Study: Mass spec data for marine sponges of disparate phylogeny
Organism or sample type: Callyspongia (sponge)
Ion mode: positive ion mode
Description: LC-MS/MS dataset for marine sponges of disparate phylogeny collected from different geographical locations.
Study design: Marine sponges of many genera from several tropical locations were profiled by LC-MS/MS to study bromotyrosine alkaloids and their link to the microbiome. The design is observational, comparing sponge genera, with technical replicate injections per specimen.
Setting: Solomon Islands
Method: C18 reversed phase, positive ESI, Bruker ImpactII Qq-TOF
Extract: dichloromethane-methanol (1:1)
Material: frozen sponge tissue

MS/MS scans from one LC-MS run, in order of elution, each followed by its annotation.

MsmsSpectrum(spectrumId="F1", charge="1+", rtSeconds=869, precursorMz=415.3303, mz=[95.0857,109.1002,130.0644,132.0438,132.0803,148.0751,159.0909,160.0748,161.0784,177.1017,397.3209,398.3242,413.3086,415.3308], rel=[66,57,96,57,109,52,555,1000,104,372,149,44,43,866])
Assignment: [M+H]+ of C26H42N2O2: C16 0 N-Acyl Serotonin, CCCCCCCCCCCCCCCC(=O)NCCc1c[nH]c2ccc(O)cc12, or an isomer much like it. Estimated probability 0.92.
Peak assignments: 415.3308 C26H43N2O2+ precursor | 397.3209 C26H41N2O+ (loss of H2O) | 177.1017 C10H13N2O+ | 160.0748 C10H10NO+ | 159.0909 C10H11N2+ | 148.0751 C9H10NO+ | 132.0803 C9H10N+ | 132.0438 C8H6NO+ | 130.0644 C9H8N+ | 109.1002 C8H13+ | 95.0857 C7H11+
Chance of each structure for C26H42N2O2 [M+H]+: C16 0 N-Acyl Serotonin, CCCCCCCCCCCCCCCC(=O)NCCc1c[nH]c2ccc(O)cc12, p=39% | N-[2-(1-hydroxyindol-3-yl)ethyl]hexadecanamide, CCCCCCCCCCCCCCCC(=O)NCCc1cn(O)c2ccccc12, p=6% | none of these, p=55%

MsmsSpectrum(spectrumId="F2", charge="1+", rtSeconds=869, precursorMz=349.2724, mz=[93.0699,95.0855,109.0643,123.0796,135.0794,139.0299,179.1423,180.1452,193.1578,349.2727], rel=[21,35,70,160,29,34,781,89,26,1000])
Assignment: Composition C22H37O3+; not identified further. Estimated probability 1.00.
Peak assignments: 349.2727 C22H37O3+ precursor | 179.1423 C12H19O+ (loss of C10H18O2) | 123.0796 C8H11O+ | 109.0643 C7H9O+ | 95.0855 C7H11+

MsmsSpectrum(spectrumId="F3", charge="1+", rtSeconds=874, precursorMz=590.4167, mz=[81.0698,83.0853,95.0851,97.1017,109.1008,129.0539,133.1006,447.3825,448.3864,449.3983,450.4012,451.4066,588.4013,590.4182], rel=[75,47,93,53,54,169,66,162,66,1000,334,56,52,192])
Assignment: Composition C31H61NO7P+; not identified further. Estimated probability 0.95.
Peak assignments: 590.4182 C31H61NO7P+ precursor | 449.3983 C29H53O3+ (loss of C2H8NO4P) | 447.3825 C29H51O3+ (loss of C2H10NO4P) | 133.1006 C10H13+ | 129.0539 C6H9O3+ | 109.1008 C8H13+ | 97.1017 C7H13+ | 95.0851 C7H11+ | 83.0853 C6H11+ | 81.0698 C6H9+

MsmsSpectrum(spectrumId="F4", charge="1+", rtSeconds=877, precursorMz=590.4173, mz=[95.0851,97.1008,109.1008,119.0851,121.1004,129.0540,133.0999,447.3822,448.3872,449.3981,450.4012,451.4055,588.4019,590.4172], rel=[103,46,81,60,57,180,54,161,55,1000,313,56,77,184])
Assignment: Composition C31H61NO7P+; not identified further. Estimated probability 0.95.
Peak assignments: 590.4172 C31H61NO7P+ precursor | 449.3981 C29H53O3+ (loss of C2H8NO4P) | 447.3822 C29H51O3+ (loss of C2H10NO4P) | 133.0999 C10H13+ | 129.0540 C6H9O3+ | 121.1004 C9H13+ | 119.0851 C9H11+ | 109.1008 C8H13+ | 97.1008 C7H13+ | 95.0851 C7H11+

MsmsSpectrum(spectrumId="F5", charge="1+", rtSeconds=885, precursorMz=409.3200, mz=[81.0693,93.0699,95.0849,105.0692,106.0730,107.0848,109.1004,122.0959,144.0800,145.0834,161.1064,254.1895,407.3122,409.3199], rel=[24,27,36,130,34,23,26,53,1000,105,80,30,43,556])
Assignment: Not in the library, but it fragments like FA 18:3 amide of tryptamine offset by -12.0000 = -C. 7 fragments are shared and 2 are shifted. Likely C27H40N2O, observed as [M+H]+. Treat the relationship as a lead only.
Peak assignments: 409.3199 C27H41N2O+ precursor | 144.0800 C10H10N+ | 109.1004 C8H13+ | 107.0848 C8H11+ | 105.0692 C8H9+ | 95.0849 C7H11+ | 93.0699 C7H9+ | 81.0693 C6H9+

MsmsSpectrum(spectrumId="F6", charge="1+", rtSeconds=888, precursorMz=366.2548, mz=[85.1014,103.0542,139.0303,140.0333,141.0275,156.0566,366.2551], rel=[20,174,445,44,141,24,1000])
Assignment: Composition C22H37ClNO+; not identified further. Estimated probability 1.00.
Peak assignments: 366.2551 C22H37ClNO+ precursor | 156.0566 C8H11ClN+ | 139.0303 C8H8Cl+ | 103.0542 C8H7+ | 85.1014 C6H13+

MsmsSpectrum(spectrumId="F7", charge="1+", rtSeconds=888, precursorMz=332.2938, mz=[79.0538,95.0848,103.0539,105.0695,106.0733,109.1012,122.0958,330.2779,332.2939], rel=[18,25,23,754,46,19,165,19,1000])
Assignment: Ion C22H38NO+, likely [M+H]+ of C22H37NO; structure open. Estimated probability 0.97.
Peak assignments: 332.2939 C22H38NO+ precursor | 122.0958 C8H12N+ | 105.0695 C8H9+
Chance of each structure for C22H37NO [M+H]+: phenylethylamide 331, CCCCCCCCCCCCCC(=O)NCCc1ccccc1, p=30% | none of these, p=70%

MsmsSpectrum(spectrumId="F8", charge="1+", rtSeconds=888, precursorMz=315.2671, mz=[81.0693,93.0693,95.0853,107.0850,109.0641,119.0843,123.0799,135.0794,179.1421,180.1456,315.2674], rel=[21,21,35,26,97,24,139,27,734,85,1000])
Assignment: Composition C22H35O+; not identified further. Estimated probability 0.92.
Peak assignments: 315.2674 C22H35O+ precursor | 179.1421 C12H19O+ (loss of C10H16) | 123.0799 C8H11O+ (loss of C14H24) | 109.0641 C7H9O+ | 95.0853 C7H11+

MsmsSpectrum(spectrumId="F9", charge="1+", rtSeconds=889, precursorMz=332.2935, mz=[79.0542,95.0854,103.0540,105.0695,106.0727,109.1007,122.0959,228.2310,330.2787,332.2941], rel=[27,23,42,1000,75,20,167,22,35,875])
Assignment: Ion C22H38NO+, likely [M+H]+ of C22H37NO; structure open. Estimated probability 0.99.
Peak assignments: 332.2941 C22H38NO+ precursor | 122.0959 C8H12N+ | 105.0695 C8H9+ | 103.0540 C8H7+

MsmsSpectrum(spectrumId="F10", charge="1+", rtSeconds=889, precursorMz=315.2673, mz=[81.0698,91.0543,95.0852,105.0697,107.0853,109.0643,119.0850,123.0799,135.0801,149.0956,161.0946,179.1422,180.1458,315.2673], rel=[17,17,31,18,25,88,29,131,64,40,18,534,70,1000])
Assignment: Composition C22H35O+; not identified further. Estimated probability 0.92.
Peak assignments: 315.2673 C22H35O+ precursor | 179.1422 C12H19O+ (loss of C10H16) | 149.0956 C10H13O+ (loss of C12H22) | 135.0801 C9H11O+ (loss of C13H24) | 123.0799 C8H11O+ (loss of C14H24) | 119.0850 C9H11+ (loss of C13H24O) | 109.0643 C7H9O+ | 107.0853 C8H11+ | 95.0852 C7H11+
Chance of each structure for C22H34O [M+H]+: CCCCCC1=CC2=C(C(C)C1)C1C=C(C)CCC1C(C)(C)O2, p=11% | CC(C)=CCCC(C)=CCC1CC(CC=C(C)C)C(C)=CC1=O, p=11% | none of these, p=78%

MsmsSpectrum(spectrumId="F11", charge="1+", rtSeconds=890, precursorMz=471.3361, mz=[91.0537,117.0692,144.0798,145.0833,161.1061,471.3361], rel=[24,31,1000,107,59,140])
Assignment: Composition C32H43N2O+; not identified further. Class: Indoles and derivatives. Estimated probability 0.98.
Peak assignments: 471.3361 C32H43N2O+ precursor | 161.1061 C10H13N2+ | 144.0798 C10H10N+

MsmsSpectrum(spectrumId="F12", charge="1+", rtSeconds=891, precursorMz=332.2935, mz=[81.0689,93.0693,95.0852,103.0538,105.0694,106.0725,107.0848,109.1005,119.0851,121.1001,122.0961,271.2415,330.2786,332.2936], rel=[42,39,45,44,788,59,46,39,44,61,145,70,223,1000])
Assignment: Ion C22H38NO+, likely [M+H]+ of C22H37NO; structure open. Estimated probability 0.95.
Peak assignments: 332.2936 C22H38NO+ precursor | 271.2415 C20H31+ (loss of C2H7NO) | 122.0961 C8H12N+ | 121.1001 C9H13+ | 119.0851 C9H11+ | 109.1005 C8H13+ | 107.0848 C8H11+ | 105.0694 C8H9+ | 103.0538 C8H7+ | 95.0852 C7H11+ | 93.0693 C7H9+ | 81.0689 C6H9+

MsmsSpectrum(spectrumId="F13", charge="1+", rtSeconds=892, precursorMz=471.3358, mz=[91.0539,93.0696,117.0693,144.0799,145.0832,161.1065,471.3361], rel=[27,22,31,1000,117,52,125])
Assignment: Composition C32H43N2O+; not identified further. Estimated probability 0.98.
Peak assignments: 471.3361 C32H43N2O+ precursor | 161.1065 C10H13N2+ | 144.0799 C10H10N+

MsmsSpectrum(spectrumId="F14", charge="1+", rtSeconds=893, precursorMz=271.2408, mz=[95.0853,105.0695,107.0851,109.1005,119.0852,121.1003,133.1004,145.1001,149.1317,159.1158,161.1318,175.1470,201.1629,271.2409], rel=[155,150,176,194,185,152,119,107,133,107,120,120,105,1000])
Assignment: Composition C20H31+; not identified further. Estimated probability 1.00.
Peak assignments: 271.2409 C20H31+ precursor | 201.1629 C15H21+ (loss of C5H10) | 175.1470 C13H19+ (loss of C7H12) | 161.1318 C12H17+ (loss of C8H14) | 159.1158 C12H15+ (loss of C8H16) | 149.1317 C11H17+ (loss of C9H14) | 145.1001 C11H13+ (loss of C9H18) | 133.1004 C10H13+ (loss of C10H18) | 121.1003 C9H13+ (loss of C11H18) | 119.0852 C9H11+ (loss of C11H20) | 109.1005 C8H13+ (loss of C12H18) | 107.0851 C8H11+ (loss of C12H20) | 105.0695 C8H9+ (loss of C12H22) | 95.0853 C7H11+ (loss of C13H20)

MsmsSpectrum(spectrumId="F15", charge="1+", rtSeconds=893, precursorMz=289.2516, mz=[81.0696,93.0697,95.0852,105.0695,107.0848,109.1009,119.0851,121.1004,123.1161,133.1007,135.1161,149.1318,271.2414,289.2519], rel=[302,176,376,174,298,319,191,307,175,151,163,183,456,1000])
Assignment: Composition C20H33O+; not identified further. Estimated probability 1.00.
Peak assignments: 289.2519 C20H33O+ precursor | 271.2414 C20H31+ (loss of H2O) | 149.1318 C11H17+ (loss of C9H16O) | 135.1161 C10H15+ (loss of C10H18O) | 133.1007 C10H13+ (loss of C10H20O) | 123.1161 C9H15+ (loss of C11H18O) | 121.1004 C9H13+ (loss of C11H20O) | 119.0851 C9H11+ (loss of C11H22O) | 109.1009 C8H13+ (loss of C12H20O) | 107.0848 C8H11+ (loss of C12H22O) | 105.0695 C8H9+ (loss of C12H24O) | 95.0852 C7H11+ (loss of C13H22O) | 93.0697 C7H9+ (loss of C13H24O) | 81.0696 C6H9+

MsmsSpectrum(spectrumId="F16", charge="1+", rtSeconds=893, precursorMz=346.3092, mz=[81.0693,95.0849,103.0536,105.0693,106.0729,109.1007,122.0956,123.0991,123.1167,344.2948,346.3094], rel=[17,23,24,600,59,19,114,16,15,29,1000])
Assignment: Ion C23H40NO+, likely [M+H]+ of C23H39NO; structure open. Estimated probability 0.99.
Peak assignments: 346.3094 C23H40NO+ precursor | 122.0956 C8H12N+ | 105.0693 C8H9+ | 103.0536 C8H7+
Chance of each structure for C23H39NO [M+H]+: N-(2-phenylethyl)pentadecanamide, CCCCCCCCCCCCCCC(=O)NCCc1ccccc1, p=5% | none of these, p=95%

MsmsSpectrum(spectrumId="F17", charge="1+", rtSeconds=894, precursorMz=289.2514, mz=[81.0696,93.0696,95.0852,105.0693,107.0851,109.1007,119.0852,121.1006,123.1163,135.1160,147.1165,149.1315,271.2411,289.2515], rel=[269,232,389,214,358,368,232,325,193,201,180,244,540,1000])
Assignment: Ion C20H33O+, likely [M+H]+ of C20H32O; structure open. Estimated probability 0.82.
Peak assignments: 289.2515 C20H33O+ precursor | 271.2411 C20H31+ (loss of H2O) | 149.1315 C11H17+ (loss of C9H16O) | 147.1165 C11H15+ (loss of C9H18O) | 135.1160 C10H15+ (loss of C10H18O) | 123.1163 C9H15+ (loss of C11H18O) | 121.1006 C9H13+ (loss of C11H20O) | 119.0852 C9H11+ (loss of C11H22O) | 109.1007 C8H13+ (loss of C12H20O) | 107.0851 C8H11+ (loss of C12H22O) | 105.0693 C8H9+ (loss of C12H24O) | 95.0852 C7H11+ (loss of C13H22O) | 93.0696 C7H9+ (loss of C13H24O) | 81.0696 C6H9+

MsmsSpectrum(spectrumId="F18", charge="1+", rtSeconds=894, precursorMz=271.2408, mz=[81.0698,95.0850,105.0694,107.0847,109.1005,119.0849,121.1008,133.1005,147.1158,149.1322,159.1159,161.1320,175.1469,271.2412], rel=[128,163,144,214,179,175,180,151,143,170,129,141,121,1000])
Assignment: Composition C20H31+; not identified further. Estimated probability 1.00.
Peak assignments: 271.2412 C20H31+ precursor | 175.1469 C13H19+ (loss of C7H12) | 161.1320 C12H17+ (loss of C8H14) | 159.1159 C12H15+ (loss of C8H16) | 149.1322 C11H17+ (loss of C9H14) | 147.1158 C11H15+ (loss of C9H16) | 133.1005 C10H13+ (loss of C10H18) | 121.1008 C9H13+ (loss of C11H18) | 119.0849 C9H11+ (loss of C11H20) | 109.1005 C8H13+ (loss of C12H18) | 107.0847 C8H11+ (loss of C12H20) | 105.0694 C8H9+ (loss of C12H22) | 95.0850 C7H11+ (loss of C13H20) | 81.0698 C6H9+ (loss of C14H22)

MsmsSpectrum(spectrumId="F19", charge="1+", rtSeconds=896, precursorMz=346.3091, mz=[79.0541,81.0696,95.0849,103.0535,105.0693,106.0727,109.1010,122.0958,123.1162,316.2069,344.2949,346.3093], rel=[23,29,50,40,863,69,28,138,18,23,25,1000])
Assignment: Ion C23H40NO+, likely [M+H]+ of C23H39NO; structure open. Estimated probability 0.99.
Peak assignments: 346.3093 C23H40NO+ precursor | 122.0958 C8H12N+ | 105.0693 C8H9+ | 103.0535 C8H7+ | 95.0849 C7H11+
Chance of each structure for C23H39NO [M+H]+: N-(2-phenylethyl)pentadecanamide, CCCCCCCCCCCCCCC(=O)NCCc1ccccc1, p=5% | none of these, p=95%

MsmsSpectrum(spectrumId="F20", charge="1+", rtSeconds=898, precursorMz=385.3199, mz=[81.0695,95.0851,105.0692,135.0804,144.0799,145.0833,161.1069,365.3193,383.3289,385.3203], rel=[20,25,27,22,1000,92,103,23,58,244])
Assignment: Ion C25H41N2O+, likely [M+H]+ of C25H40N2O; structure open. Estimated probability 0.98.
Peak assignments: 385.3203 C25H41N2O+ precursor | 161.1069 C10H13N2+ | 144.0799 C10H10N+
Chance of each structure for C25H40N2O [M+H]+: tryptamine-C15:0, CCCCCCCCCCCCCCC(=O)NCCc1c[nH]c2ccccc12, p=30% | none of these, p=70%
